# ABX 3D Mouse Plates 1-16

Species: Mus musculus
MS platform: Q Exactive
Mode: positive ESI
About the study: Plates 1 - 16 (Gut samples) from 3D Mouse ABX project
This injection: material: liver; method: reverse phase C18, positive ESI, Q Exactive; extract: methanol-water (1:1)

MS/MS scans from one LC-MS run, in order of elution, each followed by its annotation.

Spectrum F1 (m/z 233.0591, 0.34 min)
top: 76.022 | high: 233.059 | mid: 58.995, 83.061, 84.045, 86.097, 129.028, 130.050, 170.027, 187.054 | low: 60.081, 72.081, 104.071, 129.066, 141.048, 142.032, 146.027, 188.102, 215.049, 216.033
Fragments: 187.054 C7H11N2O2S+, 130.050 C5H8NO3+, 86.097 C5H12N+, 84.045 C4H6NO+, 76.022 C2H6NS+, 58.995 C2H3S+. The ion is C8H13N2O4S+. Likely class: Carboxylic acids and derivatives. Estimated probability 1.00.

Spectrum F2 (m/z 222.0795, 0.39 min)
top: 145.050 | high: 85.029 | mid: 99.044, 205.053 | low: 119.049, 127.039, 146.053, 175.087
The ion is C8H16NO4S+. Estimated probability 0.97.

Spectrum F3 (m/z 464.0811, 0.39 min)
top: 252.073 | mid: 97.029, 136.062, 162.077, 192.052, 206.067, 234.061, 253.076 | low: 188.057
Characteristic ions: 136.062 protonated adenine. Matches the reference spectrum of 2-[[9-[(2S,3S,4R,5R)-3,4-dihydroxy-5-(phosphonooxymethyl)oxolan-2-yl]purin-6-yl]amino]butanedioic acid. Formula C14H18N5O11P, ion [M+H]+, structure O=C(O)CC(Nc1ncnc2c1ncn2C1OC(COP(=O)(O)O)C(O)C1O)C(=O)O.

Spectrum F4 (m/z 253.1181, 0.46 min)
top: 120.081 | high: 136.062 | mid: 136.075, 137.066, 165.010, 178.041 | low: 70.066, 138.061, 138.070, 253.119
Likely formula C12H16N2O4 ([M+H]+, ion C12H17N2O4+). Likely class: Carboxylic acids and derivatives. Estimated probability 0.97.
Chance of each structure for C12H16N2O4 [M+H]+: H-Phe-Ser-OH, NC(Cc1ccccc1)C(=O)NC(CO)C(=O)O: 0.38 | something else: 0.62

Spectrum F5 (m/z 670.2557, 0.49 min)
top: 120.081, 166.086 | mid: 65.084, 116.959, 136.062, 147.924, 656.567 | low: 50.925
Unassigned.

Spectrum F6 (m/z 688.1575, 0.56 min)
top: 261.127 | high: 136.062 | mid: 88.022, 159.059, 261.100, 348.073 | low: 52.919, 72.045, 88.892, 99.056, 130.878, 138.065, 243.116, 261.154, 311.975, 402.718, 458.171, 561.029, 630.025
C21H35N7O13P2S, seen as [M+H]+; assigned to 3'-Dephosphocoenzyme A, CC(C)(COP(=O)(O)OP(=O)(O)OCC1OC(n2cnc3c(N)ncnc32)C(O)C1O)C(O)C(=O)NCCC(=O)NCCS. Likely class: Purine nucleotides. Estimated probability 0.97.
Chance of each structure for C21H35N7O13P2S [M+H]+: 3'-Dephosphocoenzyme A, CC(C)(COP(=O)(O)OP(=O)(O)OCC1OC(n2cnc3c(N)ncnc32)C(O)C1O)C(O)C(=O)NCCC(=O)NCCS: 0.97 | something else: 0.03

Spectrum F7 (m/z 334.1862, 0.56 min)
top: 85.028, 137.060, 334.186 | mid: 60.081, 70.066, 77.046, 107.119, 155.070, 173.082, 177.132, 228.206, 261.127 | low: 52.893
The ion is C15H28NO7+. Estimated probability 0.97.

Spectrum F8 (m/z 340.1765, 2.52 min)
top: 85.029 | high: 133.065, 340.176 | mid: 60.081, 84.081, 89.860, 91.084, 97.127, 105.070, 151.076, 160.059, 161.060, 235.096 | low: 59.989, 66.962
Assigned ions: 235.096 C13H15O4+, 133.065 C9H9O+, 85.029 C4H5O2+. The ion is C17H26NO6+. Likely class: Fatty Acyls. Estimated probability 1.00.

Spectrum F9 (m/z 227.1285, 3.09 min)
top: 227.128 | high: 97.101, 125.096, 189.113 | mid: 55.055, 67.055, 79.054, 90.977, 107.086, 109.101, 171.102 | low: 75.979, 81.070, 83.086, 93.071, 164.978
The ion is C12H19O4+. Estimated probability 1.00.

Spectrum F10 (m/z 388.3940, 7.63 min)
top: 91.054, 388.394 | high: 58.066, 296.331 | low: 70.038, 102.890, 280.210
The ion is C27H50N+. Likely class: Benzene and substituted derivatives. Estimated probability 1.00.
